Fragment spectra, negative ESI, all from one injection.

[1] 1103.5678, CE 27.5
strong (>30%): 911.504 [C47H75O17-] 1043.545 [C52H83O21- loss of C2H4O2]
medium (5-30%): 85.030 [C4H5O2-] 89.025 [C3H5O3-] 101.025 [C4H5O3-] 113.025 [C5H5O3-] 131.035 [C5H7O4-] 749.451 [C41H65O12-] 912.507 1044.548
weak (<5%): 83.014 [C4H3O2-] 603.391 893.494 [C47H73O16-]
ID: Ion C54H87O23-, likely [M+CH3COO]- of C52H84O21; structure open.

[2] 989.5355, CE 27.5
strong (>30%): 929.515 [C47H77O18- loss of C2H4O2]
medium (5-30%): 71.014 [C3H3O2-] 85.030 [C4H5O2-] 89.025 [C3H5O3-] 101.025 [C4H5O3-] 113.025 [C5H5O3-] 131.035 [C5H7O4-] 401.307 [C26H41O3-] 767.461 [C41H67O13-] 930.518
weak (<5%): 72.993 73.030 [C3H5O2-] 83.014 87.045 119.035 787.416 911.501
ID: C49H81O20- fits the precursor and fragments; [M+CH3COO]- of C47H78O18. Structure not assigned.

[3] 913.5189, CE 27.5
strong (>30%): 85.030 [C4H5O2-] 913.520 [C47H77O17- (precursor)]
medium (5-30%): 71.014 [C3H3O2-] 73.030 [C3H5O2-] 87.009 [C3H3O3-] 87.045 [C4H7O2-] 89.025 [C3H5O3-] 101.025 [C4H5O3-] 127.040 [C6H7O3-] 131.035 [C5H7O4-] 143.035 [C6H7O4-] 767.462 [C41H67O13-] 895.510 [C47H75O16- loss of H2O]
weak (<5%): 72.993 [C2HO3-] 83.014 [C4H3O2-] 86.001 97.030 [C5H5O2-] 99.045 [C5H7O2-] 103.040 [C4H7O3-] 113.025 [C5H5O3-] 401.306 [C26H41O3-] 896.514
ID: C47H77O17- fits the precursor and fragments; [M+HCOO]- of C46H76O15. Structure not assigned.

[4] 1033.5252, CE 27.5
strong (>30%): 973.505
medium (5-30%): 83.014 85.030 [C4H5O2-] 88.988 89.025 [C3H5O3-] 101.025 [C4H5O3-] 113.025 [C5H5O3-] 143.035 [C6H7O4-] 161.046 [C6H9O5-] 665.390 811.451 [C42H67O15-] 827.445 974.508
weak (<5%): 72.993 73.030 87.009 95.014 99.009 119.035 [C4H7O4-] 125.025 471.311 812.454
ID: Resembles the [M+CH3COO]- spectrum of 26-(Hexopyranosyloxy)-1,21-dihydroxy-9,19-cyclolanost-24-en-3-yl hexopyranoside (CC(=CCCC(CO)C1CCC2(C)C3CCC4C(C)(C)C(OC5OC(CO)C(O)C(O)C5O)CC(O)C45CC35CCC12C)COC1OC(CO)C(O)C(O)C1O, m/z 857.4904); the precursor differs by +C6H8O6. (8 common, 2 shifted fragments) That gives C48H78O20 ([M+CH3COO]-). The link is tentative.

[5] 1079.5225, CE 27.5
strong (>30%): 911.504 [C47H75O17-] 1043.546 [C52H83O21- loss of HCl] 1079.524 [C52H84ClO21- (precursor)]
medium (5-30%): 85.030 [C4H5O2-] 89.025 [C3H5O3-] 101.025 [C4H5O3-] 113.025 [C5H5O3-] 119.050 [C8H7O-] 131.035 [C5H7O4-] 749.451 [C41H65O12-] 912.507 1044.549
weak (<5%): 83.014 [C4H3O2-] 87.009 99.009 103.040 117.035 119.036 145.030 [C9H5O2-] 163.040 [C9H7O3-] 603.391 893.493 [C47H73O16-]
ID: Ion C52H84ClO21-, likely [M+Cl]- of C52H84O21; structure open.
Candidates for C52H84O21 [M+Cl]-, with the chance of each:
Jujuboside B, CC(C)=CC1CC(C)(O)C2C3CCC4C5(C)CCC(OC6OCC(O)C(OC7OC(CO)C(O)C(O)C7OC7OCC(O)C(O)C7O)C6OC6OC(C)C(O)C(O)C6O)C(C)(C)C5CCC4(C)C34COC2(C4)O1 (17%)
CC1OC(OC2C(O)C(CO)OC(OC3COC(OC4CCC5(C)C(CCC6(C)C5CCC57OCC8(CCC(C)(C=O)CC85)C(O)CC67C)C4(C)C)C(O)C3O)C2OC2OCC(O)C(O)C2O)C(O)C(O)C1O (15%)
other (68%)

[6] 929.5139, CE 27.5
strong (>30%): 71.014 [C3H3O2-] 85.030 [C4H5O2-] 101.025 [C4H5O3-] 911.504 [C47H75O17- loss of H2O] 929.515 [C47H77O18- (precursor)]
medium (5-30%): 72.993 [C2HO3-] 73.030 [C3H5O2-] 83.014 [C4H3O2-] 87.009 [C3H3O3-] 87.045 [C4H7O2-] 89.025 [C3H5O3-] 99.045 [C5H7O2-] 103.040 [C4H7O3-] 113.025 [C5H5O3-] 127.040 [C6H7O3-] 131.035 [C5H7O4-] 143.035 [C6H7O4-] 625.361 [C33H53O11-] 626.364 765.448 [C34H69O18-] 783.457 912.507
ID: Formula C47H78O18 ([M-H]-), rings plus double bonds: 9. No structure assigned.

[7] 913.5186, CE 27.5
strong (>30%): 85.030 [C4H5O2-] 913.520 [C47H77O17- (precursor)]
medium (5-30%): 71.014 [C3H3O2-] 73.030 [C3H5O2-] 87.009 [C3H3O3-] 87.045 [C4H7O2-] 89.024 [C3H5O3-] 99.045 [C5H7O2-] 101.025 [C4H5O3-] 127.040 [C6H7O3-] 131.035 [C5H7O4-] 767.461 [C41H67O13-] 895.509 [C47H75O16- loss of H2O]
weak (<5%): 72.993 [C2HO3-] 83.014 [C4H3O2-] 97.030 [C5H5O2-] 103.040 [C4H7O3-] 113.024 [C5H5O3-] 143.035 [C6H7O4-] 401.306 [C26H41O3-] 771.421 896.512
ID: Formula only (level 4): C46H76O15, [M+HCOO]-.

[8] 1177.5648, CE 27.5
strong (>30%): 1073.557 [C53H85O22-] 1091.568 [C53H87O23- loss of C3H2O3] 1133.578 [C55H89O24- loss of CO2]
medium (5-30%): 85.030 [C4H5O2-] 89.025 [C3H5O3-] 101.025 [C4H5O3-] 113.025 [C5H5O3-] 119.035 [C4H7O4-] 131.035 [C5H7O4-] 471.348 [C30H47O4-] 603.390 893.493 [C47H73O16-] 1074.562 1092.572 1134.579
weak (<5%): 83.014 87.009 95.014 161.046 749.451 [C41H65O12-] 911.505 [C47H75O17-] 1177.550
ID: The ion is C56H89O26-.

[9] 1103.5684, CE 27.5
strong (>30%): 911.504 [C47H75O17-] 1043.546 [C52H83O21- loss of C2H4O2]
medium (5-30%): 85.030 [C4H5O2-] 101.025 [C4H5O3-] 113.025 [C5H5O3-] 131.035 [C5H7O4-] 749.453 [C34H69O17-] 912.507 1044.548
weak (<5%): 83.014 [C4H3O2-] 87.009 89.025 [C3H5O3-] 99.009 134.038 893.493 1103.580
ID: Ion C54H87O23-, likely [M+CH3COO]- of C52H84O21; structure open.

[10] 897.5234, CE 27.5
strong (>30%): 85.030 [C4H5O2-] 897.525 [C47H77O16- (precursor)]
medium (5-30%): 71.014 [C3H3O2-] 73.030 [C3H5O2-] 87.009 [C3H3O3-] 101.025 [C4H5O3-] 131.035 [C5H7O4-] 751.467
weak (<5%): 72.993 [C2HO3-] 83.014 [C4H3O2-] 87.045 [C4H7O2-] 89.025 [C3H5O3-] 97.030 99.045 [C5H7O2-] 103.040 [C4H7O3-] 113.025 [C5H5O3-] 115.040 [C5H7O3-] 127.040 143.035 [C6H7O4-] 145.051 [C6H9O4-] 473.364 752.469
ID: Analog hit: a known compound | CC1OC(OC2C(O)C(C(=O)O)OC(OC3CCC4(C)C(CCC5(C)C4C=CC4=C6CC(C)(C)CC(O)C6(C)CCC45C)C3(C)C)C2OC2OCC(O)C(O)C2O)C(O)C(O)C1O | [M-H]- | delta +4.0313 | +H4. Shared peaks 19, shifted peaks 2. So [M-H]- of C47H78O16. The scaffold is a hypothesis.

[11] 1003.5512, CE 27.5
strong (>30%): 943.530 [C48H79O18- loss of C2H4O2]
medium (5-30%): 71.014 73.030 83.014 85.030 [C4H5O2-] 89.025 [C3H5O3-] 101.025 [C4H5O3-] 113.025 [C5H5O3-] 781.477 [C42H69O13-] 944.534
weak (<5%): 87.009 95.014 99.009 119.035 [C4H7O4-] 125.025 143.035 [C6H7O4-] 161.046 [C6H9O5-] 782.479
ID: Level 3: related to the [M+CH3COO]- ion of 26-(Hexopyranosyloxy)-1,21-dihydroxy-9,19-cyclolanost-24-en-3-yl hexopyranoside, CC(=CCCC(CO)C1CCC2(C)C3CCC4C(C)(C)C(OC5OC(CO)C(O)C(O)C5O)CC(O)C45CC35CCC12C)COC1OC(CO)C(O)C(O)C1O, with +C6H10O4 (+146.0579 Da). 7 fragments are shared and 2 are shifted. So [M+CH3COO]- of C48H80O18. The scaffold is a hypothesis.

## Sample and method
Species named by the depositors: Ziziphus jujuba
Instrument: Q Exactive
Study: Reference metabolome of Ziziphus jujuba, several tissues, redundant spectra removed
